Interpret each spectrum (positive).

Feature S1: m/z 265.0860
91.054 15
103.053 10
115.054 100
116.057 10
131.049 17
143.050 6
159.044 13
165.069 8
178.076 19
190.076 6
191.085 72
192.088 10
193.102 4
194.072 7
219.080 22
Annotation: Ion formula C17H13O3+; adduct and structure open. (p = 1.00). RT 260 s.
Peaks: 219.080 C16H11O+ loss of CH2O2; 191.085 C15H11+ loss of C2H2O3; 178.076 C14H10+•; 165.069 C13H9+; 159.044 C10H7O2+; 131.049 C9H7O+; 115.054 C9H7+; 103.053 C8H7+; 91.054 C7H7+

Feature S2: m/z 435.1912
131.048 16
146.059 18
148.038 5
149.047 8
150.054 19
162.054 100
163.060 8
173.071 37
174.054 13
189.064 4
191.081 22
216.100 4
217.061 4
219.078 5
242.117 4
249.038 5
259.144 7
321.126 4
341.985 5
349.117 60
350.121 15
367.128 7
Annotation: Ion formula C25H27N2O5+; adduct and structure open. Class: Carboxylic acids and derivatives. (p = 0.92). RT 260 s.
Peaks: 367.128 C20H19N2O5+ loss of C5H8; 349.117 C20H17N2O4+ loss of C5H10O; 321.126 C24H17O+; 259.144 C15H19N2O2+; 242.117 C15H16NO2+; 219.078 C16H11O+; 216.100 C13H14NO2+; 191.081 C10H11N2O2+; 189.064 C10H9N2O2+; 174.054 C10H8NO2+; 173.071 C10H9N2O+; 162.054 C9H8NO2+; 150.054 C8H8NO2+; 148.038 C8H6NO2+; 146.059 C9H8NO+; 131.048 C9H7O+

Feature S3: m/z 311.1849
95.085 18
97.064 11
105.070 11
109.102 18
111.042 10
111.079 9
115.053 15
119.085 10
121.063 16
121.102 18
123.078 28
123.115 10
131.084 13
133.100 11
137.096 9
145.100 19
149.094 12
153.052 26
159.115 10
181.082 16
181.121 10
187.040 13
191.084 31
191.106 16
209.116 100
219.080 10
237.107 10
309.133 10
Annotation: Ion formula C17H27O5+; adduct and structure open. (p = 0.98). RT 261 s.
Ranked candidates for C17H26O5 [M+H]+: Botrydial, CC(=O)OC1CC(C)C(C=O)C2(O)C1C(C)(C)CC2(C)C=O 0.21; none of these 0.79
Peaks: 209.116 C12H17O3+; 191.106 C12H15O2+; 181.121 C11H17O2+; 159.115 C12H15+; 145.100 C11H13+; 137.096 C9H13O+; 133.100 C10H13+; 119.085 C9H11+; 111.079 C7H11O+; 109.102 C8H13+; 105.070 C8H9+; 97.064 C6H9O+; 95.085 C7H11+

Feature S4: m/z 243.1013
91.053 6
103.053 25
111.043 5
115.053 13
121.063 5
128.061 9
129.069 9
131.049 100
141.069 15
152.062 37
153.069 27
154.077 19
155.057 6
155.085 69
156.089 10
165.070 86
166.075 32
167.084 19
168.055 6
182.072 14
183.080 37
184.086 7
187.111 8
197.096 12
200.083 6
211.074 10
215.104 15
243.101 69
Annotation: Level 3: related to the [M+H]+ ion of Desmethoxyyangonin, COc1cc(C=Cc2ccccc2)oc(=O)c1, with +CH2 (+14.0157 Da). Likely C15H14O3, observed as [M+H]+. Most simply one more CH2 (methylated form or homolog), position undetermined. Treat the relationship as a lead only. RT 263 s.
Peaks: 243.101 C15H15O3+ precursor; 211.074 C14H11O2+ loss of CH4O; 197.096 C14H13O+ loss of CH2O2; 187.111 C13H15O+ loss of C2O2; 183.080 C13H11O+ loss of C2H4O2; 182.072 C13H10O+•; 167.084 C13H11+ loss of C2H4O3; 165.070 C13H9+ loss of C2H6O3; 155.085 C12H11+ loss of C3H4O3; 154.077 C12H10+•; 153.069 C12H9+ loss of C3H6O3; 152.062 C12H8+•; 141.069 C11H9+; 131.049 C9H7O+; 129.069 C10H9+; 115.053 C9H7+; 103.053 C8H7+; 91.053 C7H7+

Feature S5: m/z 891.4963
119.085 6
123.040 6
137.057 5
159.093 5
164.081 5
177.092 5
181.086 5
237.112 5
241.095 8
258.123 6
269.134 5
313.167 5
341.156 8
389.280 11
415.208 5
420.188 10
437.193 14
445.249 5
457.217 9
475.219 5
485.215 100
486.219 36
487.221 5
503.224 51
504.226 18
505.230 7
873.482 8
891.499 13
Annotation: Likely formula C46H66N8O10 ([M+H]+, ion C46H67N8O10+). Class: Peptidomimetics. (p = 0.93). RT 274 s.
Ranked candidates: CCCCCC=CC=CC(O)CCCCCCCC(=O)NC(CCC(N)=O)C(=O)NC1C(=O)NCCC(=O)NC(Cc2c[nH]c3ccccc23)C(=O)NC(CO)C(=O)NCC(=O)OC1C as [M+H-H2O]+ 0.19; CCC=CCC=CCC=CCCCCCCCC(=O)NC(CCC(N)=O)C(=O)NC1C(=O)NCCC(=O)NC(Cc2c[nH]c3ccccc23)C(=O)NC(CO)C(=O)NCC(=O)OC1C as [M+H]+ (in silico) 0.06; none of these 0.75
Peaks: 891.499 C46H67N8O10+ precursor; 873.482 C46H65N8O9+ loss of H2O; 389.280 C26H35N3+•; 313.167 C22H21N2+; 269.134 C10H17N6O3+; 258.123 C14H16N3O2+; 164.081 C8H10N3O+; 119.085 C9H11+

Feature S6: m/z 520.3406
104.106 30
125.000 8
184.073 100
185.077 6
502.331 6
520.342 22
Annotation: Lipid: LPC 18:2 (C26H50NO7P, [M+H]+). RT 290 s.
Peaks: 520.342 C26H51NO7P+ precursor; 184.073 C5H15NO4P+; 125.000 C2H6O4P+; 104.106 C5H14NO+

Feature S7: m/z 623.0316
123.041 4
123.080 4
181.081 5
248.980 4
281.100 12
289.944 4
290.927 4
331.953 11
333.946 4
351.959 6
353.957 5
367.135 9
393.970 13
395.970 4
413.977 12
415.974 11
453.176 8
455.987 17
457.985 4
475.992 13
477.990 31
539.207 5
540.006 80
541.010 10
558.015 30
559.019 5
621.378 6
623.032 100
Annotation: Unassigned. RT 291 s.

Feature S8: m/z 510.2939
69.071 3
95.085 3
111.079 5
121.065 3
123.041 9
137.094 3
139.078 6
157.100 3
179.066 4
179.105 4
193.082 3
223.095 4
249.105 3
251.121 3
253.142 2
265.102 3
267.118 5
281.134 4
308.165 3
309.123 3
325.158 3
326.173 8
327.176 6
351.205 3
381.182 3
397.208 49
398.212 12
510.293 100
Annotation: Likely formula C27H41N3O5 ([M+Na]+, ion C27H41N3NaO5+). Another ion of the same compound would help confirm this. (p = 0.92). RT 295 s.
Peaks: 510.293 C27H41N3NaO5+ precursor; 327.176 C15H25N3O5+•; 326.173 C20H24NO3+; 325.158 C24H21O+; 281.134 C13H22NaO5+; 267.118 C12H20NaO5+; 253.142 C14H21O4+; 223.095 C12H15O4+; 179.105 C11H15O2+; 157.100 C12H13+; 137.094 C7H14NaO+; 121.065 C8H9O+; 95.085 C7H11+

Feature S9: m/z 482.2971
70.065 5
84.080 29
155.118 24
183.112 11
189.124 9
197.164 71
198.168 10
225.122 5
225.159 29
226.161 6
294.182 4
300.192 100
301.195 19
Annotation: Likely formula C23H39N5O6 ([M+H]+, ion C23H40N5O6+). (p = 0.92). RT 312 s.
Peaks: 225.159 C12H21N2O2+; 225.122 C11H17N2O3+; 197.164 C11H21N2O+; 183.112 C9H15N2O2+; 155.118 C8H15N2O+; 84.080 C5H10N+; 70.065 C4H8N+

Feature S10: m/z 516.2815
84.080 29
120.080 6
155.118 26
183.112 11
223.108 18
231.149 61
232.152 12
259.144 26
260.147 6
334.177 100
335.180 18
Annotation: Likely formula C26H37N5O6 ([M+H]+, ion C26H38N5O6+). (p = 0.90). RT 317 s.
Peaks: 259.144 C15H19N2O2+; 231.149 C14H19N2O+; 183.112 C9H15N2O2+; 155.118 C8H15N2O+; 120.080 C8H10N+; 84.080 C5H10N+

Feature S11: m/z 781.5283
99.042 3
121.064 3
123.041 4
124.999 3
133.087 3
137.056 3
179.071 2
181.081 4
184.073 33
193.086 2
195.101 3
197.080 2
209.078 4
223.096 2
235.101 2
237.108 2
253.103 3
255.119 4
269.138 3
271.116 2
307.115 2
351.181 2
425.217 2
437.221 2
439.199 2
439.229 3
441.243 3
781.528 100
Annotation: Unknown. RT 332 s.

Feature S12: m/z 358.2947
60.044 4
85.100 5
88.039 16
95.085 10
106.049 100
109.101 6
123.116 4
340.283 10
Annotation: Ion formula C20H40NO4+; adduct and structure open. Class: Carboxylic acids and derivatives. (p = 1.00). RT 341 s.
Peaks: 340.283 C20H38NO3+ loss of H2O; 123.116 C9H15+; 109.101 C8H13+; 106.049 C3H8NO3+; 95.085 C7H11+; 88.039 C3H6NO2+; 85.100 C6H13+; 60.044 C2H6NO+

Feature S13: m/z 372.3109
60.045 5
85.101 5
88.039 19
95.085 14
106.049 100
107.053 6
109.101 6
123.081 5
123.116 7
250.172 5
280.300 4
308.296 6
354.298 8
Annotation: Level 3: C21H41NO4 | [M+H]+ | Ser-C18:0 or isomer | CCCCCCCCCCCCCCCCCC(=O)NC(CO)C(=O)O Chain isomers are possible. RT 361 s.
Peaks: 354.298 C21H40NO3+ loss of H2O; 123.116 C9H15+; 109.101 C8H13+; 106.049 C3H8NO3+; 95.085 C7H11+; 88.039 C3H6NO2+; 85.101 C6H13+

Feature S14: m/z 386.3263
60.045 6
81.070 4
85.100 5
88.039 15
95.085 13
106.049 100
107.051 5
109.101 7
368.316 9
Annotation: Ion formula C22H44NO4+; adduct and structure open. Class: Carboxylic acids and derivatives. (p = 1.00). RT 368 s.
Peaks: 109.101 C8H13+; 106.049 C3H8NO3+; 95.085 C7H11+; 88.039 C3H6NO2+; 85.100 C6H13+; 81.070 C6H9+; 60.045 C2H6NO+

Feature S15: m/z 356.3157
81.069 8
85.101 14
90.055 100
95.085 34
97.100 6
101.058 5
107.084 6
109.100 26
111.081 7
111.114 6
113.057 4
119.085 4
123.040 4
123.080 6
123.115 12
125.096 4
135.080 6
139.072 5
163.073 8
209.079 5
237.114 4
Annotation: Level 3: C21H41NO3 | [M+H]+ | CCCCCCCCCCCCCCCCCC(=O)NC(C)C(=O)O or isomer Chain isomers are possible. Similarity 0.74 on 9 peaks. RT 374 s.
Peaks: 123.115 C9H15+; 109.100 C8H13+; 97.100 C7H13+; 95.085 C7H11+; 90.055 C3H8NO2+; 85.101 C6H13+; 81.069 C6H9+

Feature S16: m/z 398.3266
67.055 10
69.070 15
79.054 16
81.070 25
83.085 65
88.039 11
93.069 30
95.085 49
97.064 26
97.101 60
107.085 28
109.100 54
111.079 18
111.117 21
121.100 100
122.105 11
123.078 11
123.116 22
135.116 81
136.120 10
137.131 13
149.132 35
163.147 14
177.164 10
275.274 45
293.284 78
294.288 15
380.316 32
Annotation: Ion formula C23H44NO4+; adduct and structure open. (p = 0.99). RT 376 s.
Peaks: 163.147 C12H19+; 149.132 C11H17+; 135.116 C10H15+; 123.116 C9H15+; 121.100 C9H13+; 111.117 C8H15+; 111.079 C7H11O+; 109.100 C8H13+; 107.085 C8H11+; 97.101 C7H13+; 97.064 C6H9O+; 95.085 C7H11+; 93.069 C7H9+; 88.039 C3H6NO2+; 83.085 C6H11+; 81.070 C6H9+; 79.054 C6H7+; 69.070 C5H9+

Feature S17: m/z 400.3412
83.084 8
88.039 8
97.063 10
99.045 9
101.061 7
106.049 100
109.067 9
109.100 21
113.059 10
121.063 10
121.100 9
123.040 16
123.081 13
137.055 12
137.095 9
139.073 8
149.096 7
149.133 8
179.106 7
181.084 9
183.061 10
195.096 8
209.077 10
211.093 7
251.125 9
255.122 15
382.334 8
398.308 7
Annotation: Ion formula C23H46NO4+; adduct and structure open. (p = 0.99). RT 386 s.
Peaks: 181.084 C10H13O3+; 179.106 C11H15O2+; 149.096 C10H13O+; 137.095 C9H13O+; 121.100 C9H13+; 113.059 C6H9O2+; 106.049 C3H8NO3+; 88.039 C3H6NO2+

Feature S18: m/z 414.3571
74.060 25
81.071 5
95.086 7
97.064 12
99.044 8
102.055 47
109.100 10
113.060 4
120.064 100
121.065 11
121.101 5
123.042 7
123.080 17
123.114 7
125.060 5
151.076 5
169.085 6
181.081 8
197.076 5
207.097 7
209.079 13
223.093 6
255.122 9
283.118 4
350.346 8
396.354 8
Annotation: Ion formula C24H48NO4+; adduct and structure open. Class: Carboxylic acids and derivatives. (p = 0.99). RT 387 s.
Peaks: 169.085 C9H13O3+; 125.060 C7H9O2+; 121.101 C9H13+; 120.064 C4H10NO3+; 109.100 C8H13+; 102.055 C4H8NO2+; 99.044 C5H7O2+; 97.064 C6H9O+; 95.086 C7H11+; 74.060 C3H8NO+

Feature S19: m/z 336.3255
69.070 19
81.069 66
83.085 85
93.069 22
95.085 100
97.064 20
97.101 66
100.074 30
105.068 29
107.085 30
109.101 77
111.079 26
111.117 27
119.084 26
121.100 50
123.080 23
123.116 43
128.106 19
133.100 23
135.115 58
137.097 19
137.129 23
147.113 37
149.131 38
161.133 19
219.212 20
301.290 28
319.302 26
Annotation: Likely formula C22H41NO ([M+H]+, ion C22H42NO+). (p = 0.94). RT 389 s.
Peaks: 149.131 C11H17+; 133.100 C10H13+; 128.106 C7H14NO+; 123.116 C9H15+; 121.100 C9H13+; 119.084 C9H11+; 111.079 C7H11O+; 109.101 C8H13+; 107.085 C8H11+; 100.074 C5H10NO+; 97.101 C7H13+; 97.064 C6H9O+; 95.085 C7H11+; 93.069 C7H9+; 83.085 C6H11+; 81.069 C6H9+; 69.070 C5H9+

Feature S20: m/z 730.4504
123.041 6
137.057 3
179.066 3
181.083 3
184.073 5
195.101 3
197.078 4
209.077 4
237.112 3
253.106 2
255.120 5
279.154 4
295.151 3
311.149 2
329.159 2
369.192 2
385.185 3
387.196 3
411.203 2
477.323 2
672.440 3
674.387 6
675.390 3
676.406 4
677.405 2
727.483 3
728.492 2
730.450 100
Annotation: Unassigned. RT 400 s.

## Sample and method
Sample origin: Acrodontium salmoneum
Acquired on: impact HD
Preparation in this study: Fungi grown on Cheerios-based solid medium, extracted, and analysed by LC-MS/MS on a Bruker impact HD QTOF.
Medium: Cheerios-based medium
Material: fungal culture extract
Data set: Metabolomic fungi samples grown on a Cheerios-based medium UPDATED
